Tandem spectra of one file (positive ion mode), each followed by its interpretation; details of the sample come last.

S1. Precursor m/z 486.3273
data = [(89.059, 8, "C4H9O2+"), (133.086, 13), (143.107, 100, "C8H15O2+"), (144.108, 14), (145.109, 2), (161.094, 3), (177.109, 3), (195.132, 2), (206.994, 2), (250.115, 3), (273.217, 3), (273.763, 3), (275.184, 5), (325.147, 2), (345.056, 2), (381.277, 3), (382.257, 2), (433.008, 2), (459.162, 2), (469.299, 35, "C22H45O10+ loss of NH3"), (470.298, 11, "C21H44NO10+ loss of CH4"), (486.331, 39, "C22H48NO10+ (precursor)")]
ID: Likely formula C22H44O10 ([M+NH4]+, ion C22H48NO10+). Eluted at 258 s.
Structure candidates for C22H44O10 [M+NH4]+, most likely first: CCCCCC(=O)OCCOCCOCCOCCOCCOCCOCCOCCO 45% | none of these 55%

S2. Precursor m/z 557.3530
data = [(89.060, 20, "C4H9O2+"), (133.091, 13), (143.106, 100, "C8H15O2+"), (144.112, 13), (146.093, 4), (151.104, 5), (171.121, 4), (171.875, 7), (177.114, 15), (207.122, 4, "C9H19O5+"), (275.190, 7), (281.132, 5), (284.189, 5), (294.715, 7), (317.217, 4), (340.157, 4), (502.294, 5), (504.305, 8), (539.365, 5), (543.318, 6), (554.194, 6), (557.357, 17, "C26H53O12+ (precursor)")]
ID: Composition C26H53O12+; not identified further. Eluted at 261 s.

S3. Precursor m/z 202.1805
data = [(117.886, 6), (156.174, 4, "C10H22N+ loss of CH2O2"), (158.998, 4), (159.964, 4), (160.040, 5), (174.185, 49, "C10H24NO+ loss of CO"), (175.188, 9), (184.170, 27, "C11H22NO+ loss of H2O"), (184.205, 3), (202.181, 100, "C11H24NO2+ (precursor)")]
ID: Likely formula C11H23NO2 ([M+H]+, ion C11H24NO2+). Eluted at 262 s.
Structure candidates for C11H23NO2 [M+H]+, most likely first: CCCCCCCCN(C=O)CCO (in silico) 18% | none of these 82%

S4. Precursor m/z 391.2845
data = [(145.101, 22, "C11H13+"), (147.118, 8), (149.133, 12, "C11H17+"), (159.116, 6), (171.138, 4), (173.132, 5), (199.148, 11, "C15H19+"), (201.163, 8, "C15H21+"), (213.164, 8, "C16H21+"), (215.180, 11, "C16H23+"), (227.178, 6, "C17H23+"), (245.154, 6, "C16H21O2+"), (309.256, 67, "C23H33+ loss of CH6O4"), (310.261, 17), (327.269, 5, "C23H35O+ loss of CH2O2 + H2O"), (337.254, 20, "C24H33O+ loss of 3 H2O"), (338.254, 8), (355.263, 91, "C24H35O2+ loss of 2 H2O"), (356.266, 25), (373.273, 100, "C24H37O3+ loss of H2O"), (374.277, 24), (391.284, 25, "C24H39O4+ (precursor)")]
ID: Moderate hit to 12-Ketolithocholic acid, CC(CCC(=O)O)C1CCC2C3CCC4CC(O)CCC4(C)C3CC(=O)C12C; C24H38O4 as [M+H]+. The formula is firmer than the structure. Eluted at 305 s.

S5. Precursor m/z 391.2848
data = [(145.101, 17, "C11H13+"), (147.117, 6), (149.132, 6, "C11H17+"), (159.117, 6), (161.133, 4, "C12H17+"), (199.149, 6, "C15H19+"), (201.161, 5), (213.163, 5, "C16H21+"), (215.182, 9), (227.176, 3), (245.153, 5, "C16H21O2+"), (309.258, 57, "C23H33+ loss of CH6O4"), (310.260, 12), (319.243, 5, "C24H31+ loss of H8O4"), (327.269, 4, "C23H35O+ loss of CH2O2 + H2O"), (337.253, 26, "C24H33O+ loss of 3 H2O"), (338.254, 5), (355.263, 81, "C24H35O2+ loss of 2 H2O"), (356.266, 16), (373.274, 100, "C24H37O3+ loss of H2O"), (374.275, 23), (391.282, 24, "C24H39O4+ (precursor)")]
ID: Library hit: 12-Ketolithocholic acid; C24H38O4; [M+H]+; CC(CCC(=O)O)C1CCC2C3CCC4CC(O)CCC4(C)C3CC(=O)C12C. Eluted at 306 s.

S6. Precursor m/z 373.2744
data = [(107.086, 18), (119.087, 18), (129.071, 13), (147.113, 17), (149.128, 11), (163.147, 14, "C12H19+"), (185.133, 13, "C14H17+"), (187.152, 12), (199.145, 17), (215.176, 10), (218.102, 9), (252.201, 12), (277.198, 13), (281.192, 10), (309.256, 96, "C23H33+ loss of CH2O2 + H2O"), (310.265, 30, "C23H34+•"), (319.243, 12, "C24H31+ loss of 3 H2O"), (329.145, 9), (337.254, 21, "C24H33O+ loss of 2 H2O"), (345.290, 10), (355.263, 100, "C24H35O2+ loss of H2O"), (373.272, 38, "C24H37O3+ (precursor)")]
ID: Composition C24H37O3+; not identified further. Eluted at 306 s.

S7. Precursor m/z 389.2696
data = [(133.103, 4), (145.100, 10, "C11H13+"), (147.117, 17, "C11H15+"), (149.130, 3), (157.098, 5), (199.147, 8, "C15H19+"), (213.168, 4), (229.167, 4), (245.150, 3), (307.243, 7, "C23H31+ loss of CH6O4"), (309.260, 14), (325.253, 25, "C23H33O+ loss of CH2O2 + H2O"), (326.257, 4), (335.238, 5, "C24H31O+ loss of 3 H2O"), (337.252, 4), (353.247, 19, "C24H33O2+ loss of 2 H2O"), (355.260, 16), (371.258, 100, "C24H35O3+ loss of H2O"), (372.262, 21), (373.275, 11), (374.277, 4), (389.265, 11, "C24H37O4+ (precursor)")]
ID: Composition C24H37O4+; not identified further. Class: Steroids and steroid derivatives. Eluted at 308 s.

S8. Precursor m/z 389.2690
data = [(145.101, 8, "C11H13+"), (147.117, 15, "C11H15+"), (157.101, 3), (159.117, 3), (161.134, 2), (185.132, 3), (197.131, 2), (199.149, 5), (213.164, 5, "C16H21+"), (229.158, 3), (243.136, 3), (245.155, 2), (307.242, 5, "C23H31+ loss of CH6O4"), (325.252, 38, "C23H33O+ loss of CH2O2 + H2O"), (326.256, 8), (335.240, 5), (353.248, 17, "C24H33O2+ loss of 2 H2O"), (354.253, 4), (371.258, 100, "C24H35O3+ loss of H2O"), (372.263, 20), (373.265, 4), (389.268, 9, "C24H37O4+ (precursor)")]
ID: Composition C24H37O4+; not identified further. Class: Steroids and steroid derivatives. Eluted at 308 s.

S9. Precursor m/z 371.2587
data = [(119.086, 9, "C9H11+"), (145.102, 20, "C11H13+"), (147.117, 40, "C11H15+"), (148.121, 10), (149.129, 6), (159.115, 7), (161.133, 11, "C12H17+"), (165.126, 6, "C11H17O+"), (195.115, 9, "C15H15+"), (197.131, 7, "C15H17+"), (199.149, 20, "C15H19+"), (211.150, 7), (213.163, 16, "C16H21+"), (243.135, 8), (295.203, 8, "C21H27O+ loss of C3H8O2"), (307.242, 9, "C23H31+ loss of CH2O2 + H2O"), (325.254, 71, "C23H33O+ loss of CH2O2"), (326.255, 26), (335.235, 12, "C24H31O+ loss of 2 H2O"), (353.247, 24, "C24H33O2+ loss of H2O"), (354.253, 7), (371.257, 100, "C24H35O3+ (precursor)")]
ID: Composition C24H35O3+; not identified further. Possibly formed in the source. Eluted at 308 s.

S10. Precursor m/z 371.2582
data = [(79.052, 5), (117.079, 5), (145.100, 16), (146.109, 7), (147.116, 33, "C11H15+"), (157.101, 5, "C12H13+"), (161.131, 6, "C12H17+"), (162.133, 6), (165.124, 11), (173.133, 7, "C13H17+"), (197.132, 24, "C15H17+"), (199.146, 15), (213.165, 19, "C16H21+"), (229.159, 5, "C16H21O+"), (243.135, 13), (297.184, 6, "C20H25O2+ loss of C4H10O"), (307.248, 12), (325.254, 77, "C23H33O+ loss of CH2O2"), (326.255, 14), (335.235, 14, "C24H31O+ loss of 2 H2O"), (353.246, 26, "C24H33O2+ loss of H2O"), (371.258, 100, "C24H35O3+ (precursor)")]
ID: Composition C24H35O3+; not identified further. Possibly formed in the source. Eluted at 310 s.

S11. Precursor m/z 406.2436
data = [(79.056, 5), (83.084, 7), (93.069, 5), (107.085, 19, "C8H11+"), (113.094, 5), (127.111, 5, "C8H15O+"), (134.105, 5), (149.110, 5), (149.132, 100, "C11H17+"), (161.131, 8), (189.164, 7, "C14H21+"), (209.156, 11), (210.153, 5), (269.175, 14, "C15H25O4+"), (277.012, 6), (288.123, 5), (307.152, 5, "C17H23O5+ loss of C2H13NO3"), (327.216, 12, "C18H31O5+ loss of CH5NO3"), (328.220, 4), (329.197, 49, "C17H29O6+ loss of C2H7NO2"), (330.200, 13), (404.347, 4)]
ID: Likely formula C19H32O8 ([M+NH4]+, ion C19H36NO8+). Eluted at 314 s.

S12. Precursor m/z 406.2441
data = [(79.057, 5), (93.072, 6), (105.044, 2), (107.086, 11, "C8H11+"), (108.091, 3), (121.101, 10, "C9H13+"), (136.952, 3), (147.083, 2), (149.084, 2), (149.132, 100, "C11H17+"), (150.136, 14), (162.140, 3), (189.162, 3), (207.175, 3), (209.155, 3), (267.200, 2), (268.201, 2), (269.171, 14), (270.195, 2), (329.196, 65, "C17H29O6+ loss of C2H7NO2"), (330.200, 14), (349.197, 4)]
ID: Likely formula C19H32O8 ([M+NH4]+, ion C19H36NO8+). Eluted at 315 s.

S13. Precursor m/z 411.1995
data = [(80.056, 2), (81.069, 1, "C6H9+"), (93.068, 2), (95.084, 1, "C7H11+"), (107.086, 4, "C8H11+"), (121.101, 3, "C9H13+"), (149.132, 18, "C11H17+"), (150.140, 2), (167.137, 1), (209.152, 3, "C11H22NaO2+"), (231.175, 1, "C16H23O+"), (240.987, 1), (291.160, 5, "C17H23O4+"), (349.196, 1, "C18H30NaO5+ loss of CH2O3"), (351.178, 14, "C17H28NaO6+ loss of C2H4O2"), (351.214, 2), (352.184, 4), (353.194, 1), (405.165, 2), (409.181, 1), (409.222, 8), (411.199, 100, "C19H32NaO8+ (precursor)")]
ID: Likely formula C19H32O8 ([M+Na]+, ion C19H32NaO8+). Eluted at 316 s.

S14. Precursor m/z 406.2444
data = [(89.061, 4), (107.085, 20, "C8H11+"), (108.092, 4), (122.104, 5), (125.097, 5), (125.131, 5), (131.087, 4), (147.120, 4), (149.133, 100, "C11H17+"), (150.136, 8), (167.132, 6), (200.966, 5), (207.174, 8, "C14H23O+"), (209.153, 4, "C13H21O2+"), (237.153, 4), (289.167, 4), (329.195, 34, "C17H29O6+ loss of C2H7NO2"), (330.199, 7), (335.039, 5), (371.251, 4), (382.895, 4), (387.160, 5)]
ID: Likely formula C19H32O8 ([M+NH4]+, ion C19H36NO8+). Class: Carboxylic acids and derivatives. Eluted at 316 s.

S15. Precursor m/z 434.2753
data = [(79.049, 7), (93.070, 15, "C7H9+"), (95.085, 26, "C7H11+"), (107.085, 23, "C8H11+"), (109.103, 10), (121.100, 31), (135.119, 23), (149.130, 8), (177.163, 89, "C13H21+"), (178.171, 26), (199.172, 12), (226.074, 8), (235.202, 16), (237.185, 28, "C15H25O2+"), (238.191, 11), (297.206, 100, "C17H29O4+"), (298.208, 7), (355.256, 9), (357.228, 96, "C19H33O6+ loss of C2H7NO2"), (358.232, 10), (401.154, 8), (434.271, 9)]
ID: Likely formula C21H36O8 ([M+NH4]+, ion C21H40NO8+). Eluted at 343 s.
Structure candidates for C21H36O8 [M+NH4]+, most likely first: [7-acetyloxy-4,4-bis(3-acetyloxypropyl)heptyl] acetate, CC(=O)OCCCC(CCCOC(C)=O)(CCCOC(C)=O)CCCOC(C)=O 7% | [(2S,3S,4R)-2,3,4-triacetyloxytridecyl] acetate, CCCCCCCCCC(OC(C)=O)C(OC(C)=O)C(COC(C)=O)OC(C)=O 5% | none of these 88%

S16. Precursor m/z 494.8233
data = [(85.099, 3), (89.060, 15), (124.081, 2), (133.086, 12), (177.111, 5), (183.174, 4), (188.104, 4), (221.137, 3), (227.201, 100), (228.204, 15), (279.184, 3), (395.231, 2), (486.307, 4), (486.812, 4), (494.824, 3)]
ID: Unknown. Eluted at 371 s.

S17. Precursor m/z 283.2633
data = [(83.086, 19, "C6H11+"), (85.101, 33, "C6H13+"), (97.064, 23, "C6H9O+"), (97.101, 24, "C7H13+"), (99.115, 21), (109.102, 28, "C8H13+"), (121.101, 39, "C9H13+"), (123.117, 19, "C9H15+"), (125.095, 43), (129.089, 23), (135.116, 60, "C10H15+"), (139.112, 33, "C9H15O+"), (149.131, 25, "C11H17+"), (153.128, 23, "C10H17O+"), (163.148, 37), (167.142, 19), (177.163, 20), (191.179, 20), (247.242, 76, "C18H31+ loss of 2 H2O"), (248.248, 23), (265.252, 100, "C18H33O+ loss of H2O"), (266.257, 19)]
ID: Composition C18H35O2+; not identified further. Eluted at 386 s.

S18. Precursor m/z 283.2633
data = [(83.085, 30, "C6H11+"), (85.101, 27, "C6H13+"), (95.085, 25, "C7H11+"), (97.064, 19, "C6H9O+"), (97.101, 28, "C7H13+"), (111.081, 18, "C7H11O+"), (121.101, 20, "C9H13+"), (125.096, 26, "C8H13O+"), (135.117, 33, "C10H15+"), (139.112, 29, "C9H15O+"), (143.106, 18, "C8H15O2+"), (149.132, 29, "C11H17+"), (153.127, 31, "C10H17O+"), (163.148, 23), (167.143, 33, "C11H19O+"), (177.164, 20), (181.159, 18, "C12H21O+"), (247.241, 83, "C18H31+ loss of 2 H2O"), (248.245, 19), (265.253, 100, "C18H33O+ loss of H2O"), (266.256, 21), (283.263, 20, "C18H35O2+ (precursor)")]
ID: Composition C18H35O2+; not identified further. Eluted at 387 s.

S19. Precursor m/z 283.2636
data = [(81.069, 18, "C6H9+"), (83.085, 31, "C6H11+"), (85.101, 34, "C6H13+"), (95.085, 20, "C7H11+"), (97.101, 39, "C7H13+"), (111.081, 18, "C7H11O+"), (111.116, 23, "C8H15+"), (121.101, 26, "C9H13+"), (125.095, 25, "C8H13O+"), (135.117, 31, "C10H15+"), (139.111, 32, "C9H15O+"), (149.132, 22, "C11H17+"), (153.127, 38, "C10H17O+"), (163.147, 23), (167.143, 28, "C11H19O+"), (177.163, 25), (195.175, 25, "C13H23O+ loss of C5H12O"), (247.243, 100, "C18H31+ loss of 2 H2O"), (248.245, 17), (265.253, 95, "C18H33O+ loss of H2O"), (266.256, 20), (283.264, 22, "C18H35O2+ (precursor)")]
ID: Composition C18H35O2+; not identified further. Eluted at 388 s.

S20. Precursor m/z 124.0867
data = [(82.065, 4, "C5H8N+ loss of CH2N2"), (83.064, 3), (124.087, 100, "C6H10N3+ (precursor)")]
ID: Composition C6H10N3+; not identified further. Eluted at 421 s.

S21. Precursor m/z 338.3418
data = [(81.070, 2, "C6H9+"), (83.086, 4, "C6H11+"), (85.100, 2, "C6H13+"), (95.087, 2), (97.097, 5), (109.101, 4, "C8H13+"), (111.117, 2, "C8H15+"), (114.091, 2, "C6H12NO+"), (121.102, 2), (123.116, 3, "C9H15+"), (125.096, 3, "C8H13O+"), (125.131, 2, "C9H17+"), (128.105, 2), (135.116, 2, "C10H15+"), (149.132, 3, "C11H17+"), (156.143, 2), (184.168, 3), (219.205, 2), (303.306, 7, "C22H39+ loss of H2O + NH3"), (321.316, 17, "C22H41O+ loss of NH3"), (322.315, 3), (338.341, 100, "C22H44NO+ (precursor)")]
ID: Likely formula C22H43NO ([M+H]+, ion C22H44NO+). Eluted at 501 s.

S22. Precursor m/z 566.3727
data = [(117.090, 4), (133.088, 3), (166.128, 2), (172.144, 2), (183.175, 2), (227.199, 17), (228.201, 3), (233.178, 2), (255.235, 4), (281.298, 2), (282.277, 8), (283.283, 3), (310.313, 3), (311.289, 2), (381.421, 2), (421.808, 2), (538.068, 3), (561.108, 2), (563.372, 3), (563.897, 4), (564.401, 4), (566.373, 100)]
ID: No annotation. Eluted at 517 s.

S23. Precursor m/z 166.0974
data = [(84.044, 8, "C4H6NO+ loss of C4H6N2"), (109.001, 4), (124.086, 52, "C6H10N3+ loss of C2H2O"), (125.074, 11), (126.078, 4), (146.085, 4), (148.053, 5), (150.065, 6, "C7H8N3O+ loss of CH4"), (166.097, 100, "C8H12N3O+ (precursor)")]
ID: Likely formula C8H11N3O ([M+H]+, ion C8H12N3O+). Class: Organonitrogen compounds. Eluted at 539 s.
Structure candidates for C8H11N3O [M+H]+, most likely first: N-(4,6-dimethylpyrimidin-2-yl)acetamide, CC(=O)Nc1nc(C)cc(C)n1 5% | N-(2,5-dimethylpyrimidin-4-yl)acetamide, CC(=O)Nc1nc(C)ncc1C (in silico) 5% | none of these 90%

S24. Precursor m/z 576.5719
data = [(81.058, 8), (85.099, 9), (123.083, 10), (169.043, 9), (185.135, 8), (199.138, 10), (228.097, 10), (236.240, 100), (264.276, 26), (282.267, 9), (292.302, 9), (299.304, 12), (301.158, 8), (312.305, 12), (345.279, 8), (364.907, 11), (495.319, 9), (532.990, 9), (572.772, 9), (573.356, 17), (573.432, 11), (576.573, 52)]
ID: Not annotated. Eluted at 561 s.

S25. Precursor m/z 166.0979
data = [(80.043, 3), (83.064, 6), (84.044, 6, "C4H6NO+ loss of C4H6N2"), (85.038, 6), (124.086, 87, "C6H10N3+ loss of C2H2O"), (125.069, 4), (125.089, 4), (148.056, 4), (148.088, 15, "C8H10N3+ loss of H2O"), (150.067, 4, "C7H8N3O+ loss of CH4"), (166.097, 100, "C8H12N3O+ (precursor)")]
ID: Likely formula C8H11N3O ([M+H]+, ion C8H12N3O+). Class: Organonitrogen compounds. Eluted at 562 s.
Structure candidates for C8H11N3O [M+H]+, most likely first: N-(4,6-dimethylpyrimidin-2-yl)acetamide, CC(=O)Nc1nc(C)cc(C)n1 5% | N-(2,5-dimethylpyrimidin-4-yl)acetamide, CC(=O)Nc1nc(C)ncc1C (in silico) 5% | none of these 90%

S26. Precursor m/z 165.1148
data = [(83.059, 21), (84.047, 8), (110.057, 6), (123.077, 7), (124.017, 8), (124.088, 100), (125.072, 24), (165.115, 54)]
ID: Not annotated. Eluted at 573 s.

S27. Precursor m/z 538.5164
data = [(139.154, 11), (140.152, 6), (161.013, 8), (170.031, 8), (173.151, 7), (256.259, 8), (264.269, 100, "C18H34N+"), (273.008, 7), (282.277, 28), (300.309, 8), (311.174, 8), (311.288, 8), (413.314, 10), (471.777, 7), (479.295, 7), (479.330, 24), (497.284, 7), (520.513, 41), (521.519, 11), (522.523, 9), (536.620, 11), (538.519, 7, "C34H68NO3+ (precursor)")]
ID: Head-group and chain ions give ceramide: Cer 18:1;O2/16:0, C34H67NO3, [M+H]+. Double-bond positions are not determined. Eluted at 592 s.

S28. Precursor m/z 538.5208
data = [(85.102, 5), (97.108, 5), (101.071, 5), (101.109, 7), (142.937, 5), (156.175, 4, "C10H22N+"), (177.108, 4), (213.110, 4), (257.264, 4), (264.268, 100, "C18H34N+"), (265.274, 25), (282.281, 14), (283.281, 13), (293.232, 5), (355.110, 4), (479.324, 15), (502.505, 7), (520.511, 57), (521.511, 28), (522.520, 8), (536.440, 4), (536.573, 6)]
ID: [M+H]+ of Cer 18:1;O2/16:0, C34H67NO3 (rule-based lipid annotation). Eluted at 593 s.

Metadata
Sample origin: Homo sapiens
Instrument: maXis
Study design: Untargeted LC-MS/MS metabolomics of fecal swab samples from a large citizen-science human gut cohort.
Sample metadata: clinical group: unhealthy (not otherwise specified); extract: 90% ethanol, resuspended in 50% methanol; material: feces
Data set: AmericanGut3K dataset
MassIVE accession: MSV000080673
